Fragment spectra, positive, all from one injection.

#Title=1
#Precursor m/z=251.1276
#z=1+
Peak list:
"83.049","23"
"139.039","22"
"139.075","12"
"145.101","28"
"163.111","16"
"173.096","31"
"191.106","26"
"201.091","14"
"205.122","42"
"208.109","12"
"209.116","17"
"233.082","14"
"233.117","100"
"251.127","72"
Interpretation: Likely formula C14H18O4 ([M+H]+, ion C14H19O4+). tR 4.6 min.
Peak assignments: 251.127 = precursor; 233.117 = C14H17O3+ loss of H2O; 209.116 = C12H17O3+ loss of C2H2O; 208.109 = C12H16O3+•; 205.122 = C13H17O2+ loss of CH2O2; 201.091 = C13H13O2+ loss of CH6O2; 191.106 = C12H15O2+ loss of C2H4O2; 173.096 = C12H13O+ loss of C2H6O3; 163.111 = C11H15O+ loss of C3H4O3; 145.101 = C11H13+ loss of C3H6O4; 139.075 = C8H11O2+ loss of C6H8O2; 139.039 = C7H7O3+ loss of C7H12O; 83.049 = C5H7O+ loss of C9H12O3

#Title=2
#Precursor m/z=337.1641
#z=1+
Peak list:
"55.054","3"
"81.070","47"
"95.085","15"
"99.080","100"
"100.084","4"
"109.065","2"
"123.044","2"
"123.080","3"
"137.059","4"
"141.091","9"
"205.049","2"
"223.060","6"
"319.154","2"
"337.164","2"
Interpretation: Likely formula C18H24O6 ([M+H]+, ion C18H25O6+). Likely class: Organooxygen compounds. tR 4.7 min.
Structure candidates for C18H24O6 [M+H]+, most likely first: 0.19 CCOC(=O)Cc1cc(O)cc(O)c1C(=O)CC1CCCC(C)O1 (in silico); 0.81 none of these
Peak assignments: 337.164 = precursor; 223.060 = C11H11O5+ loss of C7H14O; 141.091 = C8H13O2+ loss of C10H12O4; 99.080 = C6H11O+; 95.085 = C7H11+; 81.070 = C6H9+

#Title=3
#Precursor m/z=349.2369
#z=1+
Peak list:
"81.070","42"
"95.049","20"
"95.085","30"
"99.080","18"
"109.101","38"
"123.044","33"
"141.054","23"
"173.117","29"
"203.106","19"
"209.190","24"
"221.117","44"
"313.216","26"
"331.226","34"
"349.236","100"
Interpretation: The ion is C21H33O4+. Likely class: Prenol lipids. tR 4.7 min.
Peak assignments: 349.236 = precursor; 331.226 = C21H31O3+ loss of H2O; 313.216 = C21H29O2+ loss of 2 H2O; 221.117 = C13H17O3+ loss of C8H16O; 209.190 = C14H25O+ loss of C7H8O3; 203.106 = C13H15O2+ loss of C8H18O2; 173.117 = C9H17O3+ loss of C12H16O; 141.054 = C7H9O3+; 123.044 = C7H7O2+; 109.101 = C8H13+; 99.080 = C6H11O+; 95.085 = C7H11+; 95.049 = C6H7O+; 81.070 = C6H9+

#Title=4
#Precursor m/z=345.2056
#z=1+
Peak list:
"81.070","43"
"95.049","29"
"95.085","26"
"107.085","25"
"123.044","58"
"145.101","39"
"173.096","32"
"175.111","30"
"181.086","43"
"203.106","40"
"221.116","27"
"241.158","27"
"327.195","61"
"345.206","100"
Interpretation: The ion is C21H29O4+. tR 4.8 min.
Peak assignments: 345.206 = precursor; 327.195 = C21H27O3+ loss of H2O; 241.158 = C17H21O+ loss of C4H8O3; 221.116 = C13H17O3+ loss of C8H12O; 203.106 = C13H15O2+ loss of C8H14O2; 181.086 = C10H13O3+ loss of C11H16O; 175.111 = C12H15O+ loss of C9H14O3; 173.096 = C12H13O+ loss of C9H16O3; 145.101 = C11H13+; 123.044 = C7H7O2+; 107.085 = C8H11+; 95.085 = C7H11+; 95.049 = C6H7O+; 81.070 = C6H9+

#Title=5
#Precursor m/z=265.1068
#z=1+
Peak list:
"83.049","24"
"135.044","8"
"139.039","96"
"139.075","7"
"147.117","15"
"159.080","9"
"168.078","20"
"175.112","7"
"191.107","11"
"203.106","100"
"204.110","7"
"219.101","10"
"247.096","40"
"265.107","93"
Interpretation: The ion is C14H17O5+. tR 4.8 min.
Peak assignments: 265.107 = precursor; 247.096 = C14H15O4+ loss of H2O; 219.101 = C13H15O3+ loss of CH2O2; 203.106 = C13H15O2+ loss of CH2O3; 191.107 = C12H15O2+ loss of C2H2O3; 175.112 = C12H15O+ loss of C2H2O4; 168.078 = C9H12O3+•; 159.080 = C11H11O+ loss of C3H6O4; 147.117 = C11H15+ loss of C3H2O5; 139.075 = C8H11O2+ loss of C6H6O3; 139.039 = C7H7O3+ loss of C7H10O2; 135.044 = C8H7O2+ loss of C6H10O3; 83.049 = C5H7O+ loss of C9H10O4

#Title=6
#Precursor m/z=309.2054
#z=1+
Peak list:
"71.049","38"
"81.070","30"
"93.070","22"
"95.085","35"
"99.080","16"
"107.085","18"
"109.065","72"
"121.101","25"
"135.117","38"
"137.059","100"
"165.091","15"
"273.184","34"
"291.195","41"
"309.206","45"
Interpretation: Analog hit: FA 18:2;O3 | [M+H-2H2O]+ | delta +15.9949 | +O. Ion formula C18H29O4+. The link is tentative. tR 4.8 min.
Peak assignments: 309.206 = precursor; 291.195 = C18H27O3+ loss of H2O; 273.184 = C18H25O2+ loss of 2 H2O; 165.091 = C10H13O2+ loss of C8H16O2; 137.059 = C8H9O2+ loss of C10H20O2; 135.117 = C10H15+ loss of C8H14O4; 121.101 = C9H13+ loss of C9H16O4; 109.065 = C7H9O+; 107.085 = C8H11+; 99.080 = C6H11O+; 95.085 = C7H11+; 93.070 = C7H9+; 81.070 = C6H9+; 71.049 = C4H7O+

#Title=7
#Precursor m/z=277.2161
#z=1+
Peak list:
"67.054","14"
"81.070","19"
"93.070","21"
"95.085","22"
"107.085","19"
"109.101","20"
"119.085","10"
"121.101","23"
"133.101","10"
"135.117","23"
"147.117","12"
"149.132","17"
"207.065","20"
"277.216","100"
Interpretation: The ion is C18H29O2+. Likely class: Fatty Acyls. tR 4.9 min.
Peak assignments: 277.216 = precursor; 149.132 = C11H17+ loss of C7H12O2; 147.117 = C11H15+ loss of C7H14O2; 135.117 = C10H15+ loss of C8H14O2; 133.101 = C10H13+ loss of C8H16O2; 121.101 = C9H13+ loss of C9H16O2; 119.085 = C9H11+ loss of C9H18O2; 109.101 = C8H13+ loss of C10H16O2; 107.085 = C8H11+ loss of C10H18O2; 95.085 = C7H11+ loss of C11H18O2; 93.070 = C7H9+ loss of C11H20O2; 81.070 = C6H9+ loss of C12H20O2; 67.054 = C5H7+

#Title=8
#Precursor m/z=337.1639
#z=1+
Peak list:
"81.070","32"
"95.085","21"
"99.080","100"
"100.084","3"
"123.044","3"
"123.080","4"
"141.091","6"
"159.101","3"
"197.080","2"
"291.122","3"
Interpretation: Likely formula C18H24O6 ([M+H]+, ion C18H25O6+). Likely class: Organooxygen compounds. tR 4.9 min.
Structure candidates for C18H24O6 [M+H]+, most likely first: 0.19 CCOC(=O)Cc1cc(O)cc(O)c1C(=O)CC1CCCC(C)O1 (in silico); 0.81 none of these
Peak assignments: 141.091 = C8H13O2+ loss of C10H12O4; 123.080 = C8H11O+; 99.080 = C6H11O+; 95.085 = C7H11+; 81.070 = C6H9+

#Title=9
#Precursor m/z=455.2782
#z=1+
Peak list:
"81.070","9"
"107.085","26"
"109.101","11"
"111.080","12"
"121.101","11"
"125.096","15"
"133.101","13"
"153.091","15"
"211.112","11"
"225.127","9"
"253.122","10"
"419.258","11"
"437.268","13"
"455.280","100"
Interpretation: The ion is C28H39O5+. Likely class: Steroids and steroid derivatives. tR 5.0 min.
Peak assignments: 455.280 = precursor; 437.268 = C28H37O4+ loss of H2O; 419.258 = C28H35O3+ loss of 2 H2O; 253.122 = C17H17O2+; 225.127 = C16H17O+; 211.112 = C15H15O+; 153.091 = C9H13O2+; 133.101 = C10H13+; 125.096 = C8H13O+; 121.101 = C9H13+; 111.080 = C7H11O+; 109.101 = C8H13+; 107.085 = C8H11+; 81.070 = C6H9+

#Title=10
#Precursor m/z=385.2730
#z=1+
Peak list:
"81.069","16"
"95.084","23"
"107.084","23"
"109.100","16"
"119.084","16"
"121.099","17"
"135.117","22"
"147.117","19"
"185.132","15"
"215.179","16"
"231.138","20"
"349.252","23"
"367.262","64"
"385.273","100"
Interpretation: [M+H-H2O]+, C25H38O4, CC1=CCC2C(C(C)CO)=C(O)C(=O)C2(C)CC=C(C)CCC=C(C)CCC1O, terpestacin [level 2]. (Organic oxygen compounds > Organooxygen compounds). tR 5.0 min.
Peak assignments: 385.273 = precursor; 367.262 = C25H35O2+ loss of H2O; 349.252 = C25H33O+ loss of 2 H2O; 231.138 = C15H19O2+ loss of C10H18O; 215.179 = C16H23+ loss of C9H14O3; 185.132 = C14H17+; 147.117 = C11H15+; 135.117 = C10H15+

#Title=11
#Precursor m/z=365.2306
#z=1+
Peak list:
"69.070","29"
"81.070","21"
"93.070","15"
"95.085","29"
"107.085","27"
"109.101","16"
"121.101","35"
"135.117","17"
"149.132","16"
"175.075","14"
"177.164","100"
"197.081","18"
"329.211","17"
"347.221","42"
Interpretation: The ion is C21H33O5+. tR 5.1 min.
Peak assignments: 347.221 = C21H31O4+ loss of H2O; 329.211 = C21H29O3+ loss of 2 H2O; 197.081 = C10H13O4+ loss of C11H20O; 177.164 = C13H21+ loss of C8H12O5; 175.075 = C11H11O2+ loss of C10H22O3; 149.132 = C11H17+; 135.117 = C10H15+; 121.101 = C9H13+; 109.101 = C8H13+; 107.085 = C8H11+; 95.085 = C7H11+; 93.070 = C7H9+; 81.070 = C6H9+; 69.070 = C5H9+

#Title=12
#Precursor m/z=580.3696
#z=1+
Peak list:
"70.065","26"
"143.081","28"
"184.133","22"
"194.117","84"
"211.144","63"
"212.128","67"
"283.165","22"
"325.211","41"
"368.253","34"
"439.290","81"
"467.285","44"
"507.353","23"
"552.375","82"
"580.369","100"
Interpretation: Likely formula C29H49N5O7 ([M+H]+, ion C29H50N5O7+). tR 5.1 min.
Peak assignments: 580.369 = precursor; 552.375 = C28H50N5O6+ loss of CO; 507.353 = C27H47N4O5+ loss of C2H3NO2; 467.285 = C23H39N4O6+ loss of C6H11NO; 439.290 = C22H39N4O5+ loss of C7H11NO2; 368.253 = C19H34N3O4+; 325.211 = C17H29N2O4+; 283.165 = C14H23N2O4+; 212.128 = C11H18NO3+; 211.144 = C11H19N2O2+; 194.117 = C11H16NO2+; 184.133 = C10H18NO2+; 143.081 = C6H11N2O2+; 70.065 = C4H8N+

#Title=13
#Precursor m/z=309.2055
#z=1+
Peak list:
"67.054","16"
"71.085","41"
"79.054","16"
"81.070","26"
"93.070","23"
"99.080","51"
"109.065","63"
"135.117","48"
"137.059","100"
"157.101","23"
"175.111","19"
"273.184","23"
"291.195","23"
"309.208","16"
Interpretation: The ion is C18H29O4+. tR 5.1 min.
Peak assignments: 309.208 = precursor; 291.195 = C18H27O3+ loss of H2O; 273.184 = C18H25O2+ loss of 2 H2O; 175.111 = C12H15O+ loss of C6H14O3; 157.101 = C12H13+ loss of C6H16O4; 137.059 = C8H9O2+ loss of C10H20O2; 135.117 = C10H15+ loss of C8H14O4; 109.065 = C7H9O+; 99.080 = C6H11O+; 93.070 = C7H9+; 81.070 = C6H9+; 79.054 = C6H7+; 71.085 = C5H11+; 67.054 = C5H7+

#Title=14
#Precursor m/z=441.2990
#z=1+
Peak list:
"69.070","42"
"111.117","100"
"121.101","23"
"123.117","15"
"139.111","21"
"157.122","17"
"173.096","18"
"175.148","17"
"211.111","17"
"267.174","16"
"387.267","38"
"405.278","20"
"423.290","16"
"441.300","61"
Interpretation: The ion is C28H41O4+. tR 5.2 min.
Peak assignments: 441.300 = precursor; 423.290 = C28H39O3+ loss of H2O; 405.278 = C28H37O2+ loss of 2 H2O; 387.267 = C28H35O+ loss of 3 H2O; 267.174 = C19H23O+ loss of C9H18O3; 211.111 = C15H15O+; 175.148 = C13H19+; 173.096 = C12H13O+; 157.122 = C9H17O2+; 139.111 = C9H15O+; 123.117 = C9H15+; 121.101 = C9H13+; 111.117 = C8H15+; 69.070 = C5H9+

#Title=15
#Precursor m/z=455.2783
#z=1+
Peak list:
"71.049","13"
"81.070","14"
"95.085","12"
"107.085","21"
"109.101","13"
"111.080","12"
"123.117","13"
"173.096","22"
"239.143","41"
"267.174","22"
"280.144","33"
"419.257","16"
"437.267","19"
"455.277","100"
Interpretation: The ion is C28H39O5+. tR 5.2 min.
Peak assignments: 455.277 = precursor; 437.267 = C28H37O4+ loss of H2O; 419.257 = C28H35O3+ loss of 2 H2O; 267.174 = C19H23O+ loss of C9H16O4; 239.143 = C17H19O+; 173.096 = C12H13O+; 123.117 = C9H15+; 111.080 = C7H11O+; 109.101 = C8H13+; 107.085 = C8H11+; 95.085 = C7H11+; 81.070 = C6H9+; 71.049 = C4H7O+

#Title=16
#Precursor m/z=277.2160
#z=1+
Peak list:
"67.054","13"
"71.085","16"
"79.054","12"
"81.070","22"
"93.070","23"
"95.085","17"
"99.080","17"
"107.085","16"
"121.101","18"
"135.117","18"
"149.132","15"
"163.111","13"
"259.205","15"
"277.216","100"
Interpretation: FA 18:4, C18H28O2, [M+H]+ (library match). tR 5.2 min.
Peak assignments: 277.216 = precursor; 259.205 = C18H27O+ loss of H2O; 163.111 = C11H15O+ loss of C7H14O; 149.132 = C11H17+ loss of C7H12O2; 135.117 = C10H15+ loss of C8H14O2; 121.101 = C9H13+ loss of C9H16O2; 107.085 = C8H11+ loss of C10H18O2; 99.080 = C6H11O+ loss of C12H18O; 95.085 = C7H11+ loss of C11H18O2; 93.070 = C7H9+ loss of C11H20O2; 81.070 = C6H9+ loss of C12H20O2; 79.054 = C6H7+ loss of C12H22O2; 71.085 = C5H11+; 67.054 = C5H7+

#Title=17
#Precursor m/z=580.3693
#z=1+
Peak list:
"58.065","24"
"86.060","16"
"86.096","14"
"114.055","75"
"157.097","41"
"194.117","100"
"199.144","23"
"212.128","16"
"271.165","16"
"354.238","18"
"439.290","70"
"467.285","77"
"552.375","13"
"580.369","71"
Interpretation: destruxin B2, C29H49N5O7, [M+H]+, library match (level 2). SMILES CC(C)CC1OC(=O)CCNC(=O)C(C)N(C)C(=O)C(C(C)C)N(C)C(=O)C(C(C)C)NC(=O)C2CCCN2C1=O. (Organic acids and derivatives / Peptidomimetics). tR 5.3 min.
Peak assignments: 580.369 = precursor; 467.285 = C23H39N4O6+ loss of C6H11NO; 439.290 = C22H39N4O5+ loss of C7H11NO2; 354.238 = C18H32N3O4+; 271.165 = C13H23N2O4+; 212.128 = C11H18NO3+; 199.144 = C10H19N2O2+; 194.117 = C11H16NO2+; 157.097 = C7H13N2O2+; 114.055 = C5H8NO2+; 86.096 = C5H12N+; 86.060 = C4H8NO+; 58.065 = C3H8N+

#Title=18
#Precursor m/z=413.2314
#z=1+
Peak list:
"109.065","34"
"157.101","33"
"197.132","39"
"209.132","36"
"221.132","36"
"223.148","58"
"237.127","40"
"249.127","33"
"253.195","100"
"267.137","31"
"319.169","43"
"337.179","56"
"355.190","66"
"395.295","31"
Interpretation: The ion is C25H33O5+. tR 5.3 min.
Peak assignments: 355.190 = C22H27O4+ loss of C3H6O; 337.179 = C22H25O3+ loss of C3H8O2; 319.169 = C22H23O2+ loss of C3H10O3; 267.137 = C18H19O2+ loss of C7H14O3; 253.195 = C19H25+ loss of C6H8O5; 249.127 = C18H17O+ loss of C7H16O4; 237.127 = C17H17O+ loss of C8H16O4; 223.148 = C17H19+ loss of C8H14O5; 221.132 = C17H17+ loss of C8H16O5; 209.132 = C16H17+; 197.132 = C15H17+; 157.101 = C12H13+; 109.065 = C7H9O+

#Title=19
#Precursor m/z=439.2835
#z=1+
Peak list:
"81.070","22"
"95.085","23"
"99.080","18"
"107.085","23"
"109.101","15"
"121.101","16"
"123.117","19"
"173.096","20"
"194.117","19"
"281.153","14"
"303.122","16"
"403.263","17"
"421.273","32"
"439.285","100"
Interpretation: The ion is C28H39O4+. tR 5.3 min.
Peak assignments: 439.285 = precursor; 421.273 = C28H37O3+ loss of H2O; 403.263 = C28H35O2+ loss of 2 H2O; 281.153 = C19H21O2+ loss of C9H18O2; 173.096 = C12H13O+; 123.117 = C9H15+; 121.101 = C9H13+; 109.101 = C8H13+; 107.085 = C8H11+; 99.080 = C6H11O+; 95.085 = C7H11+; 81.070 = C6H9+

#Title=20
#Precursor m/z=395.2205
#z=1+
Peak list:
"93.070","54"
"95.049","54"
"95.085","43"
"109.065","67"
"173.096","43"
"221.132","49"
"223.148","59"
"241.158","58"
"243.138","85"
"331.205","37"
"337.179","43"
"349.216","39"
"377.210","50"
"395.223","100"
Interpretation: The ion is C25H31O4+. tR 5.3 min.
Peak assignments: 395.223 = precursor; 377.210 = C25H29O3+ loss of H2O; 349.216 = C24H29O2+ loss of CH2O2; 337.179 = C22H25O3+ loss of C3H6O; 331.205 = C24H27O+ loss of CH2O2 + H2O; 243.138 = C16H19O2+ loss of C9H12O2; 241.158 = C17H21O+ loss of C8H10O3; 223.148 = C17H19+ loss of C8H12O4; 221.132 = C17H17+ loss of C8H14O4; 173.096 = C12H13O+; 109.065 = C7H9O+; 95.085 = C7H11+; 95.049 = C6H7O+; 93.070 = C7H9+

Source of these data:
Organism: Alternaria
Acquired on: Q Exactive
Study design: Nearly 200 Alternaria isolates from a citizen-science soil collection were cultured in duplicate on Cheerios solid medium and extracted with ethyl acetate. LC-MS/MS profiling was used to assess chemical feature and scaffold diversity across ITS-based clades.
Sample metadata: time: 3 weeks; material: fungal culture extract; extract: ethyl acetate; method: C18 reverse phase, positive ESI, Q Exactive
Study: Chemical and Genetic Fungal Diversity
